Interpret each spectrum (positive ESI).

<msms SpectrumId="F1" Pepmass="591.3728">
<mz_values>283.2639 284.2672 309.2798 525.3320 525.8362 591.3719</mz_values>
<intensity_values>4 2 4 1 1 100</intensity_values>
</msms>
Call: Not annotated. tR 19.9 min.

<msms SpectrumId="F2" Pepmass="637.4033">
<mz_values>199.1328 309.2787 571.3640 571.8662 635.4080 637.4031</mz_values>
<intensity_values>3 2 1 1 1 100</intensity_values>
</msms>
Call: Unassigned. tR 20.9 min.

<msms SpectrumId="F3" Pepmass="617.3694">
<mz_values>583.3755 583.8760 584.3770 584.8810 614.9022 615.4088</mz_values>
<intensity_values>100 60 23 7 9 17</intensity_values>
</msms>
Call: Unassigned. tR 21.5 min.

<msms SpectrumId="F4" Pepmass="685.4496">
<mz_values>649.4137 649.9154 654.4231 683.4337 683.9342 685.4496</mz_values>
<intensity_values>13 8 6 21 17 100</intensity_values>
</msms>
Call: Unknown. tR 21.7 min.

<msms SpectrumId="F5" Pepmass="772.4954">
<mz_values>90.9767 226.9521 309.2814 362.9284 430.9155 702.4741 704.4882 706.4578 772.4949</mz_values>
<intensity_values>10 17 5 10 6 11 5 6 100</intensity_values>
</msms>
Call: No confident match or formula. tR 22.3 min.

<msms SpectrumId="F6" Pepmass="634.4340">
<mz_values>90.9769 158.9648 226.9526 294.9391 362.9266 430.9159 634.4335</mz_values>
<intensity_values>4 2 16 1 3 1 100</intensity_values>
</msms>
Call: Not annotated. tR 23.3 min.

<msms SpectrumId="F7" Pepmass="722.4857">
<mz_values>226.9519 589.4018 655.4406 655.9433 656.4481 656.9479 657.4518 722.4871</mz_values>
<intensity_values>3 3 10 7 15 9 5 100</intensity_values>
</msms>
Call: No confident match or formula. tR 23.4 min.

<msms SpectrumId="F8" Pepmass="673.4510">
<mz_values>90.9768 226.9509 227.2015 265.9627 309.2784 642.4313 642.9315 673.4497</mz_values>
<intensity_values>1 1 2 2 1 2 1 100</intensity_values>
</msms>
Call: No annotation. tR 23.8 min.

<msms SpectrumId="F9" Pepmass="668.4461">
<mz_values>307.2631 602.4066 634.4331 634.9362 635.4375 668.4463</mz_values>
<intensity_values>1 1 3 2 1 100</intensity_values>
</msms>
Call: Not annotated. tR 23.9 min.

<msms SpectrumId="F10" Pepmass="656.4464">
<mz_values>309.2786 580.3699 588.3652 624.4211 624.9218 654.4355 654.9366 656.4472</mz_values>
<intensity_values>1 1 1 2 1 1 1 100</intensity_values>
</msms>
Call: Unassigned. tR 24.0 min.

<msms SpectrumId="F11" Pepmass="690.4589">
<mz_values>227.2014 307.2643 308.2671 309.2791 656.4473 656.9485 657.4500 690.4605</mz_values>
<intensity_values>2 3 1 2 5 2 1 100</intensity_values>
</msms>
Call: Unassigned. tR 24.0 min.

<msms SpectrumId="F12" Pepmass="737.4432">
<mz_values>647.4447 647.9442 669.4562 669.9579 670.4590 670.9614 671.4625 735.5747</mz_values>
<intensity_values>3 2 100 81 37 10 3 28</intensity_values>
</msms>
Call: Not annotated. tR 24.8 min.

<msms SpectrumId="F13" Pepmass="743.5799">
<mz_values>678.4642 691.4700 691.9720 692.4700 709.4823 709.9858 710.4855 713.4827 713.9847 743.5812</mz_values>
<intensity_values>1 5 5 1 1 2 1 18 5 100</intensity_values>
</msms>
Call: Unknown. tR 25.1 min.

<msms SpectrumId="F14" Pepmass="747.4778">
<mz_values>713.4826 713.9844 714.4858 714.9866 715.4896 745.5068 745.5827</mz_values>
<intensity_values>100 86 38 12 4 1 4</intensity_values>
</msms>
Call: Not annotated. tR 25.1 min.

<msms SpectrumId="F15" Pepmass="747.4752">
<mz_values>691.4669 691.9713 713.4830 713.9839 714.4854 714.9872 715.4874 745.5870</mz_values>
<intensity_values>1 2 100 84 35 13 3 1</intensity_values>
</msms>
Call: No confident match or formula. tR 25.1 min.

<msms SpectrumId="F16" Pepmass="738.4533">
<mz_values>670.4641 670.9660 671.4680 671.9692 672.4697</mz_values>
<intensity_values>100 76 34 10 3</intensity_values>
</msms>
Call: Unknown. tR 26.0 min.

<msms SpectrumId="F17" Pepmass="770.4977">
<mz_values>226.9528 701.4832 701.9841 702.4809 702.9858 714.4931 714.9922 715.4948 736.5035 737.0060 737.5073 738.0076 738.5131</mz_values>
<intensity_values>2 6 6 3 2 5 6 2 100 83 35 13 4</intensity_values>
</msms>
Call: No confident match or formula. tR 26.5 min.

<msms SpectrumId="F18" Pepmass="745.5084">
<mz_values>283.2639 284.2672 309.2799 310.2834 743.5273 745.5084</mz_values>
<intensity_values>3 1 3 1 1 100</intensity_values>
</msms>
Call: Unassigned. tR 26.9 min.

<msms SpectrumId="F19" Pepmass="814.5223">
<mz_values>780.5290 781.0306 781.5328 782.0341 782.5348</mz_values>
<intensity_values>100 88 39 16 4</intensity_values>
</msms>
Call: Not annotated. tR 27.2 min.

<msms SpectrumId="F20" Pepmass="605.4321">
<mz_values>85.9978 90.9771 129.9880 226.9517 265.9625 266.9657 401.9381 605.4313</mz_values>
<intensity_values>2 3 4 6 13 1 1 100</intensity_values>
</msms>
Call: Unassigned. tR 27.3 min.

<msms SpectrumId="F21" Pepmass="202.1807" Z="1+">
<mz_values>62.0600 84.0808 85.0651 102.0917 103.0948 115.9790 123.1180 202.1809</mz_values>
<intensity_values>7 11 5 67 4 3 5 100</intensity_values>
<ion>"C2H8NO+" "C5H10N+ tetrahydropyridinium (piperidine type)" "C5H9O+" "C5H12NO+" "" "" "" "C11H24NO2+ precursor"</ion>
</msms>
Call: Putatively 4-Hydroxy-1-(2-hydroxyethyl)-2,2,6,6-tetramethylpiperidine (C11H23NO2, [M+H]+): C1(O)CC(C)(C)N(CCO)C(C)(C)C1 Stereochemistry is not determined. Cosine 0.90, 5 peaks. tR 27.4 min.

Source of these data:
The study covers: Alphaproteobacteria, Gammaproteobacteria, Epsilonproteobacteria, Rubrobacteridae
Mass spectrometer: maXis
Material: bacterial cells
Extract: acetone extract of biomass
Method: C18 reversed phase, positive ESI, maXis QToF
Dataset: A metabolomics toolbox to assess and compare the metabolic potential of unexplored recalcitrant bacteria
